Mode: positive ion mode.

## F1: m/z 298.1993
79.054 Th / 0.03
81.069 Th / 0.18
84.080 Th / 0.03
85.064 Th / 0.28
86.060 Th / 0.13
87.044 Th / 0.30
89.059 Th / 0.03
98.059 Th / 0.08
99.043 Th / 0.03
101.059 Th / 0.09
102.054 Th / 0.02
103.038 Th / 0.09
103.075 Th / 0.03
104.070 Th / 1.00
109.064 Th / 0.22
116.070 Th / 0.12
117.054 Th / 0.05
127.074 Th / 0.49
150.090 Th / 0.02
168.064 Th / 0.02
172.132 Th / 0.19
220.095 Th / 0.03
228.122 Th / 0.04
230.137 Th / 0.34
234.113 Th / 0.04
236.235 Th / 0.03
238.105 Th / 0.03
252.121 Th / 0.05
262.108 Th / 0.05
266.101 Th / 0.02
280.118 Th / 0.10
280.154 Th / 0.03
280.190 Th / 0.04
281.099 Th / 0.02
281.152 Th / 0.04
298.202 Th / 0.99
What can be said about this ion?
Unknown. Eluted at 3.6 min.

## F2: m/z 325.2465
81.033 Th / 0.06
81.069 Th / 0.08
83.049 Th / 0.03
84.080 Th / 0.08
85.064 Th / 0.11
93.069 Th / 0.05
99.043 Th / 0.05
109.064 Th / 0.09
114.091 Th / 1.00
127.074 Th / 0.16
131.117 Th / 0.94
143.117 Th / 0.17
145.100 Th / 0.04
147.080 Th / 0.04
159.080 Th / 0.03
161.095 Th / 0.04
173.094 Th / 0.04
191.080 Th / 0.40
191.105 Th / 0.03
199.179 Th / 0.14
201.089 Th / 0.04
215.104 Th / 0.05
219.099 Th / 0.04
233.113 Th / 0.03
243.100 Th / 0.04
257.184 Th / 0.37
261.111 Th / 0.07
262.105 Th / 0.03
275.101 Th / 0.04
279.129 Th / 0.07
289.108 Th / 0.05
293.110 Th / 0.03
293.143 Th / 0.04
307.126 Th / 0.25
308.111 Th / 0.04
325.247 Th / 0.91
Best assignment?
Ion formula C18H33N2O3+; adduct and structure open. Eluted at 3.6 min.
Fragment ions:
  81.033 = C5H5O+
  81.069 = C6H9+
  84.080 = C5H10N+
  85.064 = C5H9O+
  93.069 = C7H9+
  99.043 = C5H7O2+
  109.064 = C7H9O+
  114.091 = C6H12NO+
  127.074 = C7H11O2+
  131.117 = C6H15N2O+
  143.117 = C7H15N2O+
  173.094 = C12H13O+
  199.179 = C11H23N2O+
  257.184 = C13H25N2O3+
  325.247 = C18H33N2O3+ precursor

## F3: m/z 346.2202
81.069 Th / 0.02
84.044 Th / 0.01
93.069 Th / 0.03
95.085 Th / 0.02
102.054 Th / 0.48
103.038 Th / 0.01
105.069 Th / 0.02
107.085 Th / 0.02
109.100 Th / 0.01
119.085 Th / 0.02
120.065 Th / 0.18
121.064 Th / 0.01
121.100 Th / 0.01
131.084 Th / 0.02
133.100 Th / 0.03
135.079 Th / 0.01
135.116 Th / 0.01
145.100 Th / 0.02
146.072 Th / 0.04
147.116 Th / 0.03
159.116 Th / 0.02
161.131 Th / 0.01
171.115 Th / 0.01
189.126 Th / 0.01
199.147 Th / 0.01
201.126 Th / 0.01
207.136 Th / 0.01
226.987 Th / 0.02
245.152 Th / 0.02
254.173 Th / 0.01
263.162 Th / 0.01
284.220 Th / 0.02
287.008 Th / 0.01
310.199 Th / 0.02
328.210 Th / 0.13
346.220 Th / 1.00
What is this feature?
Likely formula C17H31NO6 ([M+H]+, ion C17H32NO6+). Eluted at 3.7 min.
Fragment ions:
  81.069 = C6H9+
  93.069 = C7H9+
  95.085 = C7H11+
  102.054 = C4H8NO2+
  105.069 = C8H9+
  107.085 = C8H11+
  119.085 = C9H11+
  120.065 = C4H10NO3+
  133.100 = C10H13+
  147.116 = C11H15+
  328.210 = C17H30NO5+
  346.220 = C17H32NO6+ precursor

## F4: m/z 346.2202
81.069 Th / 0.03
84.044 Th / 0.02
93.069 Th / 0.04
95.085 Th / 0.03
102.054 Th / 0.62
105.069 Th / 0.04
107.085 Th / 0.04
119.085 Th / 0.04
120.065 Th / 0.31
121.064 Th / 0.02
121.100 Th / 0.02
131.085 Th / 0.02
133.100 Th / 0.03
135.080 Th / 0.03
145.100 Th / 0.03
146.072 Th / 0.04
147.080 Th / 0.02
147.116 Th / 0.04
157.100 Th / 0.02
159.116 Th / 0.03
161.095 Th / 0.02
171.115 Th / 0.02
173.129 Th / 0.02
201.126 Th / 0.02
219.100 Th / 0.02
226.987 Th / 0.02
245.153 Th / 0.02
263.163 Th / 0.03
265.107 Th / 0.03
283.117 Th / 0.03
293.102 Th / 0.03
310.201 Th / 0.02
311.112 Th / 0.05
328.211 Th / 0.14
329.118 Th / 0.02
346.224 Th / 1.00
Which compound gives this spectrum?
Not annotated. Eluted at 3.8 min.

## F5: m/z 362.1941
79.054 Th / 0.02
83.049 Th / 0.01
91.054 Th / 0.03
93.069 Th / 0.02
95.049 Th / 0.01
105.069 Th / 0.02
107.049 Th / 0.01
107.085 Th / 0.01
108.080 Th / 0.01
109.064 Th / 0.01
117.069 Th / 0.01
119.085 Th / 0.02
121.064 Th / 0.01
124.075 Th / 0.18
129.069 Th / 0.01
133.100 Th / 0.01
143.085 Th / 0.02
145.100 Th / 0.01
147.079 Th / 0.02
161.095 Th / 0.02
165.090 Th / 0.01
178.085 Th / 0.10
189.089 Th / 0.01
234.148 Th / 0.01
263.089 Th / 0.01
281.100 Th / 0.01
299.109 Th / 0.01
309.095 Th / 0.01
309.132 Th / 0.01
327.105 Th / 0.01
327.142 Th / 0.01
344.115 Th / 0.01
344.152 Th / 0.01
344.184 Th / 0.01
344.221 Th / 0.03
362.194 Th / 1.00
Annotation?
Ion formula probably C20H28NO5+. Eluted at 3.8 min.
Fragment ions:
  79.054 = C6H7+
  83.049 = C5H7O+
  91.054 = C7H7+
  93.069 = C7H9+
  95.049 = C6H7O+
  105.069 = C8H9+
  107.049 = C7H7O+
  107.085 = C8H11+
  108.080 = C7H10N+
  109.064 = C7H9O+
  117.069 = C9H9+
  119.085 = C9H11+
  121.064 = C8H9O+
  124.075 = C7H10NO+
  129.069 = C10H9+
  133.100 = C10H13+
  143.085 = C11H11+
  145.100 = C11H13+
  147.079 = C10H11O+
  161.095 = C11H13O+
  165.090 = C10H13O2+
  178.085 = C10H12NO2+
  189.089 = C12H13O2+
  234.148 = C14H20NO2+
  263.089 = C14H15O5+
  344.184 = C20H26NO4+
  362.194 = C20H28NO5+ precursor

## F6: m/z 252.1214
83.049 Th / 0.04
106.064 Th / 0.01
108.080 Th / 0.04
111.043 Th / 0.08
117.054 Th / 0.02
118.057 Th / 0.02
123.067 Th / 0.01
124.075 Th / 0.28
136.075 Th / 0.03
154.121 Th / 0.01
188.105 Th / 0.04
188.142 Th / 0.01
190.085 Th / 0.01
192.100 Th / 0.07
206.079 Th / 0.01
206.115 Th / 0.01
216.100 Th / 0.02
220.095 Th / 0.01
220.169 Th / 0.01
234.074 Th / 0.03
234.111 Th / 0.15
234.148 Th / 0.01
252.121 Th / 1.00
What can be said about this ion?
Ion formula C13H18NO4+; adduct and structure open. Eluted at 3.8 min.
Fragment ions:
  83.049 = C5H7O+
  108.080 = C7H10N+
  111.043 = C6H7O2+
  117.054 = C5H9O3+
  124.075 = C7H10NO+
  136.075 = C8H10NO+
  188.105 = C12H14NO+
  192.100 = C11H14NO2+
  206.079 = C11H12NO3+
  206.115 = C12H16NO2+
  216.100 = C13H14NO2+
  234.111 = C13H16NO3+
  252.121 = C13H18NO4+ precursor

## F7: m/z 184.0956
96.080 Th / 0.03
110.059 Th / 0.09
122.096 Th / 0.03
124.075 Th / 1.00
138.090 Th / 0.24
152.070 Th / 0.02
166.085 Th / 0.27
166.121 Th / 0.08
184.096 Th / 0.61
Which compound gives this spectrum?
Likely formula C9H13NO3 ([M+H]+, ion C9H14NO3+). Eluted at 3.8 min.
Ranked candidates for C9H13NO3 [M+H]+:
  CC1(C)OC(=O)C2C(=O)NCCC21, p=0.07
  O=C(O)CC12CCCN1C(=O)CC2 (in silico), p=0.04
  not listed, p=0.89
Fragment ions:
  110.059 = C6H8NO+
  124.075 = C7H10NO+
  138.090 = C8H12NO+
  166.085 = C9H12NO2+
  184.096 = C9H14NO3+ precursor

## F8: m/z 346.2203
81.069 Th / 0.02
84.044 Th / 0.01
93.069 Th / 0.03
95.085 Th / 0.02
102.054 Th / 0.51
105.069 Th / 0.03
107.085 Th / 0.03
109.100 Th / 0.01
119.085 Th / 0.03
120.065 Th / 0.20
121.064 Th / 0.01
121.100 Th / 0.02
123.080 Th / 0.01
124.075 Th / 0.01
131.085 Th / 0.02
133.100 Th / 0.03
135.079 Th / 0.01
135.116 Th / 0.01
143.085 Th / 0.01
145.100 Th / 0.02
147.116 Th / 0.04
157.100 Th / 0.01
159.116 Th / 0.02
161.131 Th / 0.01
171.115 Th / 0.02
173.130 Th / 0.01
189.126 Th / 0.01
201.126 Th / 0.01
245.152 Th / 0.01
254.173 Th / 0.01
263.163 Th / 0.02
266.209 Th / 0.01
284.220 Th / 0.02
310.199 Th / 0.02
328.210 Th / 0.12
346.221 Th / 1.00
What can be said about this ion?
Likely formula C17H31NO6 ([M+H]+, ion C17H32NO6+). Eluted at 3.9 min.
Fragment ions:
  81.069 = C6H9+
  93.069 = C7H9+
  95.085 = C7H11+
  102.054 = C4H8NO2+
  105.069 = C8H9+
  107.085 = C8H11+
  119.085 = C9H11+
  120.065 = C4H10NO3+
  133.100 = C10H13+
  145.100 = C11H13+
  147.116 = C11H15+
  328.210 = C17H30NO5+
  346.221 = C17H32NO6+ precursor

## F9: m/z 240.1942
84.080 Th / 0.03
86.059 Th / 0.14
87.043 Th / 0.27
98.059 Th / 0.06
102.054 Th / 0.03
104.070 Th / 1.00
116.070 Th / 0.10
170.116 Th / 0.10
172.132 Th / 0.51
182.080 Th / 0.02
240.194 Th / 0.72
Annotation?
Ion formula C14H26NO2+; adduct and structure open. Eluted at 3.9 min.
Fragment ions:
  86.059 = C4H8NO+
  87.043 = C4H7O2+
  98.059 = C5H8NO+
  104.070 = C4H10NO2+
  116.070 = C5H10NO2+
  170.116 = C9H16NO2+
  172.132 = C9H18NO2+
  240.194 = C14H26NO2+ precursor

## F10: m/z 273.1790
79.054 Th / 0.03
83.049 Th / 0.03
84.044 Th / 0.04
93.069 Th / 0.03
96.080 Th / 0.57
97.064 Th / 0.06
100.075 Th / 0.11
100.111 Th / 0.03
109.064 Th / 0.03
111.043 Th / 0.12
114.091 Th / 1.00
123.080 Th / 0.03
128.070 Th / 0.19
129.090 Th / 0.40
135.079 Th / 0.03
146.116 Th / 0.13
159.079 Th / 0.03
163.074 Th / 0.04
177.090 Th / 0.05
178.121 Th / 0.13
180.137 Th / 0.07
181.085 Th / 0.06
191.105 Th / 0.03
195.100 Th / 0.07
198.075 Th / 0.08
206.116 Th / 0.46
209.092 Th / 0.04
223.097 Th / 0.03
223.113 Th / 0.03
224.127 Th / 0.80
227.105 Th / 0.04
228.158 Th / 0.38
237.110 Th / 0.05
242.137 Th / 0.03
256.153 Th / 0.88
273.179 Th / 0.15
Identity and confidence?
Likely formula C13H24N2O4 ([M+H]+, ion C13H25N2O4+). Likely class: Fatty Acyls. Eluted at 3.9 min.
Ranked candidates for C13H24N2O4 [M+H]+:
  COC(=O)CCCCCNC(=O)CCCCC(N)=O (in silico), p=0.19
  not listed, p=0.81
Fragment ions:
  96.080 = C6H10N+
  97.064 = C6H9O+
  100.075 = C5H10NO+
  111.043 = C6H7O2+
  114.091 = C6H12NO+
  128.070 = C6H10NO2+
  129.090 = C7H13O2+
  146.116 = C7H16NO2+
  177.090 = C11H13O2+
  178.121 = C11H16NO+
  180.137 = C11H18NO+
  181.085 = C10H13O3+
  195.100 = C11H15O3+
  206.116 = C12H16NO2+
  224.127 = C12H18NO3+
  228.158 = C12H22NO3+
  256.153 = C13H22NO4+
  273.179 = C13H25N2O4+ precursor

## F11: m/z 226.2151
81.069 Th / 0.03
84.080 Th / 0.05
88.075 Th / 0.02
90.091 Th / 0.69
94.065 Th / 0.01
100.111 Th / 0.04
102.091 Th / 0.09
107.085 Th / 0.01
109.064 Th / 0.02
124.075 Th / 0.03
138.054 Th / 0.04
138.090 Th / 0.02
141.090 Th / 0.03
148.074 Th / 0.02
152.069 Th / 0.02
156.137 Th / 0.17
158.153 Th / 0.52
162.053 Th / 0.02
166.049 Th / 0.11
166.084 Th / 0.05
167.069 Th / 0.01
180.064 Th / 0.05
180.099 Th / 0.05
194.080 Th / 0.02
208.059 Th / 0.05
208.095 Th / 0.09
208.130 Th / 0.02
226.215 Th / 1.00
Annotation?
Ion formula C14H28NO+; adduct and structure open. Eluted at 4.0 min.
Fragment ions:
  81.069 = C6H9+
  84.080 = C5H10N+
  90.091 = C4H12NO+
  100.111 = C6H14N+
  102.091 = C5H12NO+
  156.137 = C9H18NO+
  158.153 = C9H20NO+
  226.215 = C14H28NO+ precursor

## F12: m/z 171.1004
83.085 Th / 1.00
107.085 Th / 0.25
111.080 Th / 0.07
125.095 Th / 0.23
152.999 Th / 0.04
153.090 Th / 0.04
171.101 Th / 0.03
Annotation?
Ion formula C9H15O3+; adduct and structure open. Eluted at 4.0 min.
Fragment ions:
  83.085 = C6H11+
  107.085 = C8H11+
  111.080 = C7H11O+
  125.095 = C8H13O+
  171.101 = C9H15O3+ precursor

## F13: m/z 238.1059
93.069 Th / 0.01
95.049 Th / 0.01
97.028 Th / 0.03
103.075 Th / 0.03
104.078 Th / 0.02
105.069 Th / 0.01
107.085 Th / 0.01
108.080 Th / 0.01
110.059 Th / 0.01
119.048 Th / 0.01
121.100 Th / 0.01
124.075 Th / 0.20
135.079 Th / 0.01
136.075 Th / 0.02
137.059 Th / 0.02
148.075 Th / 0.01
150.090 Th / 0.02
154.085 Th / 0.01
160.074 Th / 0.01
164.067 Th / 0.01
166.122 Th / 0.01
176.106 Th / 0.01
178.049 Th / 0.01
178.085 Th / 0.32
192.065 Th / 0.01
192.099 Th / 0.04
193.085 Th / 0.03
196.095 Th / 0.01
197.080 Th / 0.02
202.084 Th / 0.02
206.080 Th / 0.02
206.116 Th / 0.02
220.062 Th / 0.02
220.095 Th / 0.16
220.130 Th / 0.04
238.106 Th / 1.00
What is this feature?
Ion formula C12H16NO4+; adduct and structure open. Eluted at 4.0 min.
Fragment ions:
  93.069 = C7H9+
  97.028 = C5H5O2+
  103.075 = C5H11O2+
  124.075 = C7H10NO+
  136.075 = C8H10NO+
  137.059 = C8H9O2+
  150.090 = C9H12NO+
  154.085 = C8H12NO2+
  178.085 = C10H12NO2+
  193.085 = C11H13O3+
  197.080 = C10H13O4+
  206.080 = C11H12NO3+
  220.095 = C12H14NO3+
  238.106 = C12H16NO4+ precursor

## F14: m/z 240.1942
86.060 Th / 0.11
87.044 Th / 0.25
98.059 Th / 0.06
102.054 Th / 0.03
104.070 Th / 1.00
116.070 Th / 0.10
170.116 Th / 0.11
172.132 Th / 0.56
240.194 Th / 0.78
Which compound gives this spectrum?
Likely formula C14H25NO2 ([M+H]+, ion C14H26NO2+). Eluted at 4.0 min.
Ranked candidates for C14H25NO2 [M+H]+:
  CC(C)=CCN(CC=C(C)C)CCCC(=O)O (in silico), p=0.11
  not listed, p=0.89
Fragment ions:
  86.060 = C4H8NO+
  87.044 = C4H7O2+
  98.059 = C5H8NO+
  104.070 = C4H10NO2+
  116.070 = C5H10NO2+
  170.116 = C9H16NO2+
  172.132 = C9H18NO2+
  240.194 = C14H26NO2+ precursor

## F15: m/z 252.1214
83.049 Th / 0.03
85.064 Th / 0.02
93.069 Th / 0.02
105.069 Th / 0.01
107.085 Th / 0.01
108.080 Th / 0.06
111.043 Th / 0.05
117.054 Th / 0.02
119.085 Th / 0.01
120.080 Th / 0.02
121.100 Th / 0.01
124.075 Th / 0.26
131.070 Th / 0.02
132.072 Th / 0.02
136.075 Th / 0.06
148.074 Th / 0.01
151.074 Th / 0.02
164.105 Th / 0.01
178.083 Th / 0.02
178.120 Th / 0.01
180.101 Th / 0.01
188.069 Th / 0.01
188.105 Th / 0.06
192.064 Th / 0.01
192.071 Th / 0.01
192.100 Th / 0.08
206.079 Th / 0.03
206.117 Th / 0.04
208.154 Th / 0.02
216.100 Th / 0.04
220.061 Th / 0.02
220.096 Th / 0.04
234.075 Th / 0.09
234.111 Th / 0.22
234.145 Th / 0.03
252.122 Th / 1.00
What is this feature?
Ion formula C13H18NO4+; adduct and structure open. Eluted at 4.0 min.
Fragment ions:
  83.049 = C5H7O+
  85.064 = C5H9O+
  93.069 = C7H9+
  105.069 = C8H9+
  107.085 = C8H11+
  108.080 = C7H10N+
  111.043 = C6H7O2+
  117.054 = C5H9O3+
  119.085 = C9H11+
  120.080 = C8H10N+
  121.100 = C9H13+
  124.075 = C7H10NO+
  131.070 = C6H11O3+
  136.075 = C8H10NO+
  148.074 = C9H10NO+
  151.074 = C9H11O2+
  180.101 = C10H14NO2+
  188.069 = C11H10NO2+
  188.105 = C12H14NO+
  192.064 = C10H10NO3+
  192.100 = C11H14NO2+
  206.079 = C11H12NO3+
  206.117 = C12H16NO2+
  216.100 = C13H14NO2+
  220.096 = C12H14NO3+
  234.111 = C13H16NO3+
  252.122 = C13H18NO4+ precursor

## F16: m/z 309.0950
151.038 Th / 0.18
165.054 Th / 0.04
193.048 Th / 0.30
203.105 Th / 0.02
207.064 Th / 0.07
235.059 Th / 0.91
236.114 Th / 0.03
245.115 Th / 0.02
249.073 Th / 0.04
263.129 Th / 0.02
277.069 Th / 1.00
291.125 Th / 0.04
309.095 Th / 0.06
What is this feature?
Likely formula C15H16O7 ([M+H]+, ion C15H17O7+). Eluted at 4.1 min.
Fragment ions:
  151.038 = C8H7O3+
  165.054 = C9H9O3+
  193.048 = C10H9O4+
  207.064 = C11H11O4+
  235.059 = C12H11O5+
  277.069 = C14H13O6+
  309.095 = C15H17O7+ precursor

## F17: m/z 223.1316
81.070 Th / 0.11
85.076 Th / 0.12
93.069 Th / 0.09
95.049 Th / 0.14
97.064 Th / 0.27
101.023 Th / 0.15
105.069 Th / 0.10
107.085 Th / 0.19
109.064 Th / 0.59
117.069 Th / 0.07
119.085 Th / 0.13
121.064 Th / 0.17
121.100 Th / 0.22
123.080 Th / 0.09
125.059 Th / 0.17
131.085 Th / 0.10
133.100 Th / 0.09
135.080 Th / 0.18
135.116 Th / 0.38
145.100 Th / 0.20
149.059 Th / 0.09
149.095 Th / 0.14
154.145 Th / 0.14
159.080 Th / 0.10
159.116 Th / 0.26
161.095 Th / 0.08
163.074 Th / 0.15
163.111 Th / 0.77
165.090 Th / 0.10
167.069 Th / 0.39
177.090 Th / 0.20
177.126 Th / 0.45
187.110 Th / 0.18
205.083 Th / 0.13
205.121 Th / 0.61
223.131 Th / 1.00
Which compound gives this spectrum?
Ion formula C13H19O3+; adduct and structure open. Eluted at 4.1 min.
Fragment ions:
  81.070 = C6H9+
  93.069 = C7H9+
  95.049 = C6H7O+
  97.064 = C6H9O+
  101.023 = C4H5O3+
  105.069 = C8H9+
  107.085 = C8H11+
  109.064 = C7H9O+
  117.069 = C9H9+
  119.085 = C9H11+
  121.064 = C8H9O+
  121.100 = C9H13+
  123.080 = C8H11O+
  125.059 = C7H9O2+
  131.085 = C10H11+
  133.100 = C10H13+
  135.080 = C9H11O+
  135.116 = C10H15+
  145.100 = C11H13+
  149.059 = C9H9O2+
  149.095 = C10H13O+
  159.080 = C11H11O+
  159.116 = C12H15+
  161.095 = C11H13O+
  163.074 = C10H11O2+
  163.111 = C11H15O+
  165.090 = C10H13O2+
  167.069 = C9H11O3+
  177.090 = C11H13O2+
  177.126 = C12H17O+
  187.110 = C13H15O+
  205.121 = C13H17O2+
  223.131 = C13H19O3+ precursor

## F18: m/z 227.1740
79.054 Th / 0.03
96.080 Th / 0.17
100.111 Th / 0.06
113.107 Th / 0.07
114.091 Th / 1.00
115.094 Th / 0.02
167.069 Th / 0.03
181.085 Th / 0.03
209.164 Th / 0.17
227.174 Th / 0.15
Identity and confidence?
Ion formula C12H23N2O2+; adduct and structure open. Eluted at 4.2 min.
Fragment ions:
  96.080 = C6H10N+
  100.111 = C6H14N+
  113.107 = C6H13N2+
  114.091 = C6H12NO+
  209.164 = C12H21N2O+
  227.174 = C12H23N2O2+ precursor

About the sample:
Source given for the study: environmental samples
Mass spectrometer: Q Exactive
Preparation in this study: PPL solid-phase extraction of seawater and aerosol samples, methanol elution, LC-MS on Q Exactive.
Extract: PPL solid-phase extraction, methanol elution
Material: seawater dissolved organic matter
Time: bloom 3
Dataset: IIN - MART2018 Sea Spray Aerosol
